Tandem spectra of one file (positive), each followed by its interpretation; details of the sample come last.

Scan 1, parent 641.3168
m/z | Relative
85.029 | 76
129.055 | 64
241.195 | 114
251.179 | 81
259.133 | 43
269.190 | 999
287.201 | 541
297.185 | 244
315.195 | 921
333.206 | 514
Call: The ion is C32H49O13+. Class: Prenol lipids. Elutes at 3.9 min.
Peak formulas, by exact mass: 85.029 = C4H5O2+; 129.055 = C6H9O3+; 241.195 = C18H25+; 251.179 = C19H23+; 259.133 = C16H19O3+; 269.190 = C19H25O+; 287.201 = C19H27O2+; 297.185 = C20H25O2+; 315.195 = C20H27O3+; 333.206 = C20H29O4+

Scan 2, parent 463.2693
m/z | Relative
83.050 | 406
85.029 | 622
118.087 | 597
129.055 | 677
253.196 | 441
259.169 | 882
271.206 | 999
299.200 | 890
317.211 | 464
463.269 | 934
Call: The ion is C26H39O7+. Elutes at 4.0 min.
Peak formulas, by exact mass: 83.050 = C5H7O+; 85.029 = C4H5O2+; 129.055 = C6H9O3+; 253.196 = C19H25+; 259.169 = C17H23O2+; 271.206 = C19H27O+; 299.200 = C20H27O2+; 317.211 = C20H29O3+; 463.269 = C26H39O7+ (precursor)

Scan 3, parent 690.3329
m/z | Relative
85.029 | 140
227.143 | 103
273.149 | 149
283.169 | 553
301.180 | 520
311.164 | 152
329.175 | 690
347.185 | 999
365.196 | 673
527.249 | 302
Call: Likely formula C32H48O15 ([M+NH4]+, ion C32H52NO15+). Elutes at 4.2 min.
Peak formulas, by exact mass: 85.029 = C4H5O2+; 227.143 = C16H19O+; 273.149 = C17H21O3+; 283.169 = C19H23O2+; 301.180 = C19H25O3+; 311.164 = C20H23O3+; 329.175 = C20H25O4+; 347.185 = C20H27O5+; 365.196 = C20H29O6+; 527.249 = C26H39O11+

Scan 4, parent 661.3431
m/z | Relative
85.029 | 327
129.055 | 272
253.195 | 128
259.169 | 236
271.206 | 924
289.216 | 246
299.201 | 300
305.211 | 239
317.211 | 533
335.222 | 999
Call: The ion is C32H53O14+. Elutes at 4.0 min.
Peak formulas, by exact mass: 85.029 = C4H5O2+; 129.055 = C6H9O3+; 253.195 = C19H25+; 259.169 = C17H23O2+; 271.206 = C19H27O+; 289.216 = C19H29O2+; 299.201 = C20H27O2+; 305.211 = C19H29O3+; 317.211 = C20H29O3+; 335.222 = C20H31O4+

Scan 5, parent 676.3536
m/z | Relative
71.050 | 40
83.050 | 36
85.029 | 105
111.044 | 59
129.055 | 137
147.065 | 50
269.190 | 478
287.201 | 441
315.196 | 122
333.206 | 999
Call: Likely formula C32H50O14 ([M+NH4]+, ion C32H54NO14+). Elutes at 4.3 min.
Peak formulas, by exact mass: 85.029 = C4H5O2+; 111.044 = C6H7O2+; 129.055 = C6H9O3+; 147.065 = C6H11O4+; 269.190 = C19H25O+; 287.201 = C19H27O2+; 315.196 = C20H27O3+; 333.206 = C20H29O4+

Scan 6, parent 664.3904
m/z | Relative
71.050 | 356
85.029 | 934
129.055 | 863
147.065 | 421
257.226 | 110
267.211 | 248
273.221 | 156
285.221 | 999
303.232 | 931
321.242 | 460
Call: Likely formula C32H54O13 ([M+NH4]+, ion C32H58NO13+). Elutes at 4.2 min.
Peak formulas, by exact mass: 71.050 = C4H7O+; 85.029 = C4H5O2+; 129.055 = C6H9O3+; 147.065 = C6H11O4+; 257.226 = C19H29+; 267.211 = C20H27+; 273.221 = C19H29O+; 285.221 = C20H29O+; 303.232 = C20H31O2+; 321.242 = C20H33O3+

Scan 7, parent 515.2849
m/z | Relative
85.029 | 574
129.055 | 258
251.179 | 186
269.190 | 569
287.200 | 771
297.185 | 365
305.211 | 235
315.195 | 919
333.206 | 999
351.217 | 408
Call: Likely formula C26H42O10 ([M+H]+, ion C26H43O10+). Elutes at 4.1 min.
Peak formulas, by exact mass: 85.029 = C4H5O2+; 129.055 = C6H9O3+; 251.179 = C19H23+; 269.190 = C19H25O+; 287.200 = C19H27O2+; 305.211 = C19H29O3+; 333.206 = C20H29O4+; 351.217 = C20H31O5+

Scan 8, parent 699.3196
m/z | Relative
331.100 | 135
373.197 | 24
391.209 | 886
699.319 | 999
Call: Likely formula C32H52O15 ([M+Na]+, ion C32H52NaO15+). Elutes at 4.2 min.
Peak formulas, by exact mass: 331.100 = C12H20NaO9+; 391.209 = C20H32NaO6+; 699.319 = C32H52NaO15+ (precursor)

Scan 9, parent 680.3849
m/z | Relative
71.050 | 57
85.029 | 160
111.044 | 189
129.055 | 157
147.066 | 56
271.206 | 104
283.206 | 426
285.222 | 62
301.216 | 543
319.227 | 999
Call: Likely formula C32H54O14 ([M+NH4]+, ion C32H58NO14+). Elutes at 4.0 min.
Peak formulas, by exact mass: 71.050 = C4H7O+; 85.029 = C4H5O2+; 111.044 = C6H7O2+; 129.055 = C6H9O3+; 147.066 = C6H11O4+; 271.206 = C19H27O+; 283.206 = C20H27O+; 285.222 = C20H29O+; 301.216 = C20H29O2+; 319.227 = C20H31O3+

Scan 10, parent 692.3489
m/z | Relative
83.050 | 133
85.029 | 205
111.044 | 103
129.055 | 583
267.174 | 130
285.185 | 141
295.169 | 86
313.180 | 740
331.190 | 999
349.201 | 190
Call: Likely formula C32H50O15 ([M+NH4]+, ion C32H54NO15+). Elutes at 3.7 min.
Peak formulas, by exact mass: 83.050 = C5H7O+; 85.029 = C4H5O2+; 111.044 = C6H7O2+; 129.055 = C6H9O3+; 267.174 = C19H23O+; 285.185 = C19H25O2+; 295.169 = C20H23O2+; 313.180 = C20H25O3+; 331.190 = C20H27O4+; 349.201 = C20H29O5+

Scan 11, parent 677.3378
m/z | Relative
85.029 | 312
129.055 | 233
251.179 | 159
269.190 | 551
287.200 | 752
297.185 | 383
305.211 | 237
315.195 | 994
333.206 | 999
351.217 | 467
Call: Likely formula C32H52O15 ([M+H]+, ion C32H53O15+). Class: Prenol lipids. Elutes at 4.1 min.
Peak formulas, by exact mass: 85.029 = C4H5O2+; 129.055 = C6H9O3+; 251.179 = C19H23+; 269.190 = C19H25O+; 287.200 = C19H27O2+; 297.185 = C20H25O2+; 305.211 = C19H29O3+; 315.195 = C20H27O3+; 333.206 = C20H29O4+; 351.217 = C20H31O5+

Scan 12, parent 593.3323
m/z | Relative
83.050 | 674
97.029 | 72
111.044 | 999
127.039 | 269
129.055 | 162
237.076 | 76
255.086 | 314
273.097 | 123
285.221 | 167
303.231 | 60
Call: The ion is C32H49O10+. Elutes at 4.0 min.
Peak formulas, by exact mass: 83.050 = C5H7O+; 97.029 = C5H5O2+; 111.044 = C6H7O2+; 127.039 = C6H7O3+; 129.055 = C6H9O3+; 237.076 = C12H13O5+; 255.086 = C12H15O6+; 273.097 = C12H17O7+; 285.221 = C20H29O+; 303.231 = C20H31O2+

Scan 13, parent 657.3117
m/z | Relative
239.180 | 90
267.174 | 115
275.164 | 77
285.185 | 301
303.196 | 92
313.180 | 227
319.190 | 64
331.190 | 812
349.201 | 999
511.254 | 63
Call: Likely formula C32H48O14 ([M+H]+, ion C32H49O14+). Elutes at 4.3 min.
Peak formulas, by exact mass: 239.180 = C18H23+; 267.174 = C19H23O+; 275.164 = C17H23O3+; 285.185 = C19H25O2+; 303.196 = C19H27O3+; 313.180 = C20H25O3+; 319.190 = C19H27O4+; 331.190 = C20H27O4+; 349.201 = C20H29O5+; 511.254 = C26H39O10+

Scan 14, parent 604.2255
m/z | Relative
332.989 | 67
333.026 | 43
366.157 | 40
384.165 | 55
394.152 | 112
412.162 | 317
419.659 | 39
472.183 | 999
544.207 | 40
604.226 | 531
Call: Not annotated. Elutes at 3.2 min.

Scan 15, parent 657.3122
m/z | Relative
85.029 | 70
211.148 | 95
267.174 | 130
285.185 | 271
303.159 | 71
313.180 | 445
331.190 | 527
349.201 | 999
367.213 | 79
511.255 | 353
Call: Likely formula C32H48O14 ([M+H]+, ion C32H49O14+). Class: Prenol lipids. Elutes at 3.8 min.
Peak formulas, by exact mass: 85.029 = C4H5O2+; 211.148 = C16H19+; 267.174 = C19H23O+; 285.185 = C19H25O2+; 303.159 = C18H23O4+; 313.180 = C20H25O3+; 331.190 = C20H27O4+; 349.201 = C20H29O5+; 367.213 = C20H31O6+; 511.255 = C26H39O10+

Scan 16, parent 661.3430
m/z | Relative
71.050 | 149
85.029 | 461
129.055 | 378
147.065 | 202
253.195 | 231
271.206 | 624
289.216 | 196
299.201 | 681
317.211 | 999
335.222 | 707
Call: Likely formula C32H52O14 ([M+H]+, ion C32H53O14+). Class: Prenol lipids. Elutes at 4.4 min.
Peak formulas, by exact mass: 71.050 = C4H7O+; 85.029 = C4H5O2+; 129.055 = C6H9O3+; 147.065 = C6H11O4+; 253.195 = C19H25+; 271.206 = C19H27O+; 289.216 = C19H29O2+; 299.201 = C20H27O2+; 317.211 = C20H29O3+; 335.222 = C20H31O4+

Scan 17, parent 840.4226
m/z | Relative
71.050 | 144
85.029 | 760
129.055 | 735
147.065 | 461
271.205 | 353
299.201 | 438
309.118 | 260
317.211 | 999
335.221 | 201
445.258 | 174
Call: Likely formula C38H62O19 ([M+NH4]+, ion C38H66NO19+). Elutes at 4.1 min.
Peak formulas, by exact mass: 71.050 = C4H7O+; 85.029 = C4H5O2+; 129.055 = C6H9O3+; 147.065 = C6H11O4+; 271.205 = C19H27O+; 299.201 = C20H27O2+; 309.118 = C12H21O9+; 317.211 = C20H29O3+; 335.221 = C20H31O4+; 445.258 = C26H37O6+

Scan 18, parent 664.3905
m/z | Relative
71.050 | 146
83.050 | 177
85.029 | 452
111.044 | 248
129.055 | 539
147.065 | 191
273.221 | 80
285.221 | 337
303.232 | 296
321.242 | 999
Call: Likely formula C32H54O13 ([M+NH4]+, ion C32H58NO13+). Elutes at 3.6 min.
Peak formulas, by exact mass: 71.050 = C4H7O+; 83.050 = C5H7O+; 85.029 = C4H5O2+; 111.044 = C6H7O2+; 129.055 = C6H9O3+; 147.065 = C6H11O4+; 273.221 = C19H29O+; 285.221 = C20H29O+; 303.232 = C20H31O2+; 321.242 = C20H33O3+

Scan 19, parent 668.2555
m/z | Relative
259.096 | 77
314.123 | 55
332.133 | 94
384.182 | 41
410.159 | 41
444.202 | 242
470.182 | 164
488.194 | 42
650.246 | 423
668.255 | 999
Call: Level 4: C31H41NO15 | [M+H]+. Elutes at 3.9 min.
Peak formulas, by exact mass: 259.096 = C15H15O4+; 314.123 = C14H20NO7+; 332.133 = C14H22NO8+; 384.182 = C22H26NO5+; 410.159 = C23H24NO6+; 444.202 = C24H30NO7+; 470.182 = C25H28NO8+; 488.194 = C25H30NO9+; 650.246 = C31H40NO14+ (loss of H2O); 668.255 = C31H42NO15+ (precursor)

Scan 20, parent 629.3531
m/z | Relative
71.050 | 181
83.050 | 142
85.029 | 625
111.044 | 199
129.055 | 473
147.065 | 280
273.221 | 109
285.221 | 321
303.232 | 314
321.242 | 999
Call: The ion is C32H53O12+. Elutes at 4.0 min.
Peak formulas, by exact mass: 71.050 = C4H7O+; 83.050 = C5H7O+; 85.029 = C4H5O2+; 111.044 = C6H7O2+; 129.055 = C6H9O3+; 147.065 = C6H11O4+; 273.221 = C19H29O+; 285.221 = C20H29O+; 303.232 = C20H31O2+; 321.242 = C20H33O3+

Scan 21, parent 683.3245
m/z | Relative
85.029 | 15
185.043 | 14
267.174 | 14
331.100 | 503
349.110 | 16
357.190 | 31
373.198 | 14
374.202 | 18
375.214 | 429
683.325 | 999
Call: Likely formula C32H52O14 ([M+Na]+, ion C32H52NaO14+). Class: Prenol lipids. Elutes at 4.1 min.
Peak formulas, by exact mass: 331.100 = C12H20NaO9+; 375.214 = C20H32NaO5+; 683.325 = C32H52NaO14+ (precursor)

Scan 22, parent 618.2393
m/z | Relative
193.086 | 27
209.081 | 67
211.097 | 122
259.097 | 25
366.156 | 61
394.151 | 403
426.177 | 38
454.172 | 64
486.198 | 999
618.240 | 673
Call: Level 4: C27H40NO15+. Elutes at 4.3 min.
Peak formulas, by exact mass: 209.081 = C11H13O4+; 211.097 = C11H15O4+; 366.156 = C18H24NO7+; 394.151 = C19H24NO8+; 454.172 = C21H28NO10+; 486.198 = C22H32NO11+; 618.240 = C27H40NO15+ (precursor)

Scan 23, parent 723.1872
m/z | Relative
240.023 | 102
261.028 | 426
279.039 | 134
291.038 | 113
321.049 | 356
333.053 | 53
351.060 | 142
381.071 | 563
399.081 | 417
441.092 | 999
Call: Ion C23H39N4O20S+; neutral C23H38N4O20S, RDBE 7; structure open. Elutes at 1.8 min.
Peak formulas, by exact mass: 291.038 = C7H15O10S+

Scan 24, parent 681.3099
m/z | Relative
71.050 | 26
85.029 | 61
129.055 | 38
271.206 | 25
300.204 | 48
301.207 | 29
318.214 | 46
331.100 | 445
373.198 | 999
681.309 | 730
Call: Likely formula C32H50O14 ([M+Na]+, ion C32H50NaO14+). Elutes at 4.1 min.
Peak formulas, by exact mass: 85.029 = C4H5O2+; 331.100 = C12H20NaO9+; 373.198 = C20H30NaO5+; 681.309 = C32H50NaO14+ (precursor)

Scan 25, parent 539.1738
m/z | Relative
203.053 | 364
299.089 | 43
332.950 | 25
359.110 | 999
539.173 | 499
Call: The ion is C23H32NaO13+. Elutes at 3.6 min.
Peak formulas, by exact mass: 203.053 = C6H12NaO6+; 299.089 = C15H16NaO5+; 359.110 = C17H20NaO7+; 539.173 = C23H32NaO13+ (precursor)

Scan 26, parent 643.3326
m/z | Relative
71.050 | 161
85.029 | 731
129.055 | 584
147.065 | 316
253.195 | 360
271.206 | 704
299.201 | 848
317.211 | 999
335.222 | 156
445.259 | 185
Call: Likely formula C32H50O13 ([M+H]+, ion C32H51O13+). Elutes at 4.4 min.
Peak formulas, by exact mass: 71.050 = C4H7O+; 85.029 = C4H5O2+; 129.055 = C6H9O3+; 147.065 = C6H11O4+; 253.195 = C19H25+; 271.206 = C19H27O+; 299.201 = C20H27O2+; 317.211 = C20H29O3+; 335.222 = C20H31O4+; 445.259 = C26H37O6+

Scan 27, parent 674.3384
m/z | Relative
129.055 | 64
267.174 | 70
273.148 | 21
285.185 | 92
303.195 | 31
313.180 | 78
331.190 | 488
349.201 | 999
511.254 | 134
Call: Likely formula C32H48O14 ([M+NH4]+, ion C32H52NO14+). Elutes at 4.3 min.
Peak formulas, by exact mass: 129.055 = C6H9O3+; 267.174 = C19H23O+; 285.185 = C19H25O2+; 313.180 = C20H25O3+; 331.190 = C20H27O4+; 349.201 = C20H29O5+; 511.254 = C26H39O10+

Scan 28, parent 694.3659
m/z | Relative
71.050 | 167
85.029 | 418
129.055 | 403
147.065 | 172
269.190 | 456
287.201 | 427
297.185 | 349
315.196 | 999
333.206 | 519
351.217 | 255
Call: Likely formula C32H52O15 ([M+NH4]+, ion C32H56NO15+). Elutes at 1.9 min.
Peak formulas, by exact mass: 71.050 = C4H7O+; 85.029 = C4H5O2+; 129.055 = C6H9O3+; 147.065 = C6H11O4+; 269.190 = C19H25O+; 287.201 = C19H27O2+; 297.185 = C20H25O2+; 315.196 = C20H27O3+; 333.206 = C20H29O4+; 351.217 = C20H31O5+

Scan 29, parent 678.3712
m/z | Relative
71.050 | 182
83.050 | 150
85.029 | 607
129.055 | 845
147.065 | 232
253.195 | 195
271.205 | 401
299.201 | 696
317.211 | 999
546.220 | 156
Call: Likely formula C32H52O14 ([M+NH4]+, ion C32H56NO14+). Class: Prenol lipids. Elutes at 2.1 min.
Peak formulas, by exact mass: 71.050 = C4H7O+; 83.050 = C5H7O+; 85.029 = C4H5O2+; 129.055 = C6H9O3+; 147.065 = C6H11O4+; 253.195 = C19H25+; 271.205 = C19H27O+; 299.201 = C20H27O2+; 317.211 = C20H29O3+

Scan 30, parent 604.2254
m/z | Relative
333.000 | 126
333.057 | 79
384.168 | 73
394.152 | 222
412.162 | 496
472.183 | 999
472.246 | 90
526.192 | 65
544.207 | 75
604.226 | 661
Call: No annotation. Elutes at 3.1 min.

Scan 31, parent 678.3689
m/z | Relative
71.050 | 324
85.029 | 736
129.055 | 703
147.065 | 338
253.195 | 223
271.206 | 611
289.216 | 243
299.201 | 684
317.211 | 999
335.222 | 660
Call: Likely formula C32H52O14 ([M+NH4]+, ion C32H56NO14+). Class: Prenol lipids. Elutes at 4.4 min.
Peak formulas, by exact mass: 71.050 = C4H7O+; 85.029 = C4H5O2+; 129.055 = C6H9O3+; 147.065 = C6H11O4+; 253.195 = C19H25+; 271.206 = C19H27O+; 289.216 = C19H29O2+; 299.201 = C20H27O2+; 317.211 = C20H29O3+; 335.222 = C20H31O4+

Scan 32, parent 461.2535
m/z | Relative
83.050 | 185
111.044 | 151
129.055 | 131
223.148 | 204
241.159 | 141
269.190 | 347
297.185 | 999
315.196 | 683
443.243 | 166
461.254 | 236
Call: The ion is C26H37O7+. Class: Prenol lipids. Elutes at 4.1 min.
Peak formulas, by exact mass: 83.050 = C5H7O+; 111.044 = C6H7O2+; 129.055 = C6H9O3+; 223.148 = C17H19+; 241.159 = C17H21O+; 269.190 = C19H25O+; 297.185 = C20H25O2+; 315.196 = C20H27O3+; 443.243 = C26H35O6+ (loss of H2O); 461.254 = C26H37O7+ (precursor)

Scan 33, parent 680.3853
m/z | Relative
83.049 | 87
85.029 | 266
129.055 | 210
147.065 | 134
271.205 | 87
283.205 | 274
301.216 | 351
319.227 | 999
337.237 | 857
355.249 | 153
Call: Likely formula C32H54O14 ([M+NH4]+, ion C32H58NO14+). Elutes at 3.2 min.
Peak formulas, by exact mass: 83.049 = C5H7O+; 85.029 = C4H5O2+; 129.055 = C6H9O3+; 147.065 = C6H11O4+; 271.205 = C19H27O+; 283.205 = C20H27O+; 301.216 = C20H29O2+; 319.227 = C20H31O3+; 337.237 = C20H33O4+; 355.249 = C20H35O5+

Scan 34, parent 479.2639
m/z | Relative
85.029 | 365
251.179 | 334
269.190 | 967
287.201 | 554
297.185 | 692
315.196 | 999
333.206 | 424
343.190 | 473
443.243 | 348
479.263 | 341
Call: The ion is C26H39O8+. Class: Prenol lipids. Elutes at 4.2 min.
Peak formulas, by exact mass: 85.029 = C4H5O2+; 251.179 = C19H23+; 269.190 = C19H25O+; 287.201 = C19H27O2+; 297.185 = C20H25O2+; 315.196 = C20H27O3+; 333.206 = C20H29O4+; 343.190 = C21H27O4+; 443.243 = C26H35O6+ (loss of 2 H2O); 479.263 = C26H39O8+ (precursor)

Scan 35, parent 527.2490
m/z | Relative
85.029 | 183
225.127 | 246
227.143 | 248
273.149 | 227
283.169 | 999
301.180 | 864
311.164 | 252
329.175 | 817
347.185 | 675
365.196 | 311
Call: The ion is C26H39O11+. Elutes at 4.2 min.
Peak formulas, by exact mass: 85.029 = C4H5O2+; 225.127 = C16H17O+; 227.143 = C16H19O+; 273.149 = C17H21O3+; 283.169 = C19H23O2+; 301.180 = C19H25O3+; 329.175 = C20H25O4+; 347.185 = C20H27O5+; 365.196 = C20H29O6+

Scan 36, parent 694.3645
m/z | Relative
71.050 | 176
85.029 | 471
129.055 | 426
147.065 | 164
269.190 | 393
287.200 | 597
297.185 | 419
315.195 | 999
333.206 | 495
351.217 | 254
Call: Likely formula C32H52O15 ([M+NH4]+, ion C32H56NO15+). Class: Prenol lipids. Elutes at 3.3 min.
Peak formulas, by exact mass: 71.050 = C4H7O+; 85.029 = C4H5O2+; 129.055 = C6H9O3+; 147.065 = C6H11O4+; 269.190 = C19H25O+; 287.200 = C19H27O2+; 297.185 = C20H25O2+; 315.195 = C20H27O3+; 333.206 = C20H29O4+; 351.217 = C20H31O5+

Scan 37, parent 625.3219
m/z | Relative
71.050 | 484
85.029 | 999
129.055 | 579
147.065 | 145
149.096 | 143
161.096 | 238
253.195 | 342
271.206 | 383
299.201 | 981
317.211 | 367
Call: Likely formula C32H48O12 ([M+H]+, ion C32H49O12+). Elutes at 4.1 min.
Peak formulas, by exact mass: 71.050 = C4H7O+; 85.029 = C4H5O2+; 129.055 = C6H9O3+; 147.065 = C6H11O4+; 149.096 = C10H13O+; 161.096 = C11H13O+; 253.195 = C19H25+; 271.206 = C19H27O+; 299.201 = C20H27O2+; 317.211 = C20H29O3+

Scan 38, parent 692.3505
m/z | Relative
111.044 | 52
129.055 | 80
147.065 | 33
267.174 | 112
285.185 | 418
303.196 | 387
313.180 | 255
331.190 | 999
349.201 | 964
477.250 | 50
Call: Likely formula C32H50O15 ([M+NH4]+, ion C32H54NO15+). Elutes at 1.9 min.
Peak formulas, by exact mass: 111.044 = C6H7O2+; 129.055 = C6H9O3+; 267.174 = C19H23O+; 285.185 = C19H25O2+; 303.196 = C19H27O3+; 313.180 = C20H25O3+; 331.190 = C20H27O4+; 349.201 = C20H29O5+

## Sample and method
Organism or sample type: Stokesia
Mass spectrometer: Orbitrap Fusion
Material: leaf
Setting: botanical garden, adult live plants
Study: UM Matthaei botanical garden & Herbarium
Tags: Plant peptides
Accession: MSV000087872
